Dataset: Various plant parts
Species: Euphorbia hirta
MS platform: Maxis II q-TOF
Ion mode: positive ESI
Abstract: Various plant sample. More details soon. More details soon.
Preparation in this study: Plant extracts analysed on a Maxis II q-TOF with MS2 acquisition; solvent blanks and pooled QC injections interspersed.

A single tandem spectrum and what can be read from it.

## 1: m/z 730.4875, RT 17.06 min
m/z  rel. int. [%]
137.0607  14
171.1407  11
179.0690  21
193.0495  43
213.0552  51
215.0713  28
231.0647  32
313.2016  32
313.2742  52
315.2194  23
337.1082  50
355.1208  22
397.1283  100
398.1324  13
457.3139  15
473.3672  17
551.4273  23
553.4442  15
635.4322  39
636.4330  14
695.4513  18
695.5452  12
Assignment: Not annotated.
